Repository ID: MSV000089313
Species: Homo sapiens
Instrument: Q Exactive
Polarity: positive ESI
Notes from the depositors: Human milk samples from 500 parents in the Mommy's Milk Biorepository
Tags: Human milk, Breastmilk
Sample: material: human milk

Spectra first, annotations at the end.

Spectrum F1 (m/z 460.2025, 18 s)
(72.0811,63)
(74.0603,4)
(85.0285,8) "C4H5O2+"
(91.0391,5) "C3H7O3+"
(118.0863,100)
(119.0897,5)
(120.0656,18)
(127.0390,4) "C6H7O3+"
(145.0496,8) "C6H9O4+"
(163.0602,8) "C6H11O5+"
Spectrum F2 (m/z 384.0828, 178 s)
(122.0601,4)
(138.0551,100) "C7H8NO2+ (piece *c1nccc(OC)c1OC)"
(139.0583,7)
(153.0785,29) "C8H11NO2+•"
(200.0377,85) "C8H10NO3S+ (piece *S(=O)Cc1nccc(OC)c1OC)"
(201.0414,8)
Spectrum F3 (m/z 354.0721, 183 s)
(108.0445,4) "C6H6NO+"
(110.0601,70) "C6H8NO+"
(111.0635,4)
(126.0551,73) "C6H8NO2+"
(127.0584,5)
(138.0551,94) "C7H8NO2+"
(139.0583,7)
(156.0656,31)
(170.0271,74) "C7H8NO2S+"
(171.0308,5)
(185.0522,28) "C8H7F2N2O+"
(320.0842,4) "C15H12F2N3O3+ (H2S lost)"
(321.0921,10) "C15H13F2N3O3+•"
(354.0721,100) "C15H14F2N3O3S+ precursor"
Spectrum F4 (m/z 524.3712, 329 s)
(53.0567,6)
(57.0704,7) "C4H9+"
(61.0062,6)
(71.0858,9) "C5H11+"
(80.9191,7)
(86.0435,7)
(86.0967,12) "C5H12N+"
(88.0395,13) "C3H6NO2+"
(91.8901,8)
(91.8926,10)
(106.0499,14) "C3H8NO3+"
(127.9877,9)
(155.0105,11) "C3H8O5P+"
(184.0734,100) "C5H15NO4P+"
(202.9260,8)
(306.9193,7)
(322.0283,6)
(341.3056,27) "C21H41O3+"
Spectrum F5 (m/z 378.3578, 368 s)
(57.0704,6) "C4H9+"
(89.0598,100)
(90.0632,5)
(119.0127,5)
(133.0860,34)
(151.0965,28) "C6H15O4+"
(177.1124,9)
(193.8919,5)
(195.1227,31)
(325.1468,5)
Spectrum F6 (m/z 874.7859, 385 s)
(55.0547,19) "C4H7+"
(57.0704,33) "C4H9+"
(67.0547,60) "C5H7+"
(69.0702,36) "C5H9+"
(71.0858,33) "C5H11+"
(81.0700,76) "C6H9+"
(83.0857,43) "C6H11+"
(85.1013,21) "C6H13+"
(91.8909,17)
(93.0700,24) "C7H9+"
(95.0856,100) "C7H11+"
(97.1013,28) "C7H13+"
(107.0856,12) "C8H11+"
(109.1013,50) "C8H13+"
(121.1013,37) "C9H13+"
(123.1168,13) "C9H15+"
(135.1169,27) "C10H15+"
(577.5209,14) "C37H69O4+"
Spectrum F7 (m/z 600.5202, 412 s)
(57.0704,44) "C4H9+"
(67.0546,18) "C5H7+"
(71.0859,30) "C5H11+"
(81.0701,26) "C6H9+"
(83.0857,19) "C6H11+"
(85.1014,30) "C6H13+"
(91.8928,12)
(95.0856,62) "C7H11+"
(109.1014,11) "C8H13+"
(155.1433,26) "C10H19O+"
(276.1237,12)
(285.2424,14) "C17H33O3+"
(313.2738,13) "C19H37O3+"
(322.1289,20)
(383.3159,100) "C23H43O4+"
(384.3194,25)
(411.3471,86) "C25H47O4+"
(412.3505,22)

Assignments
F1 (460.2025): Precursor ion composition C17H34NO13+; no structure assigned.
F2 (384.0828): Pantoprazole, C16H15F2N3O4S, [M+H]+, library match (level 2). SMILES COc1ccnc(CS(=O)c2nc3cc(OC(F)F)ccc3[nH]2)c1OC
F3 (354.0721): C15H13F2N3O3S, [M+H]+: 4'-O-Demethyl pantoprazole sulfide or an isomer (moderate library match). FC(F)Oc1ccc2nc(SCc3[nH]ccc(=O)c3OC)[nH]c2c1
F4 (524.3712): Ion formula C26H55NO7P+; adduct and structure open.
F5 (378.3578): Likely formula C21H44O4 ([M+NH4]+, ion C21H48NO4+). Likely class: Organooxygen compounds.
Ranked candidates for C21H44O4 [M+NH4]+: 0.48 2-[2-(2-pentadecoxyethoxy)ethoxy]ethanol, CCCCCCCCCCCCCCCOCCOCCOCCO; 0.52 not listed
F6 (874.7859): Ion formula C55H104NO6+; adduct and structure open.
F7 (600.5202): Ion formula C35H70NO6+; adduct and structure open.
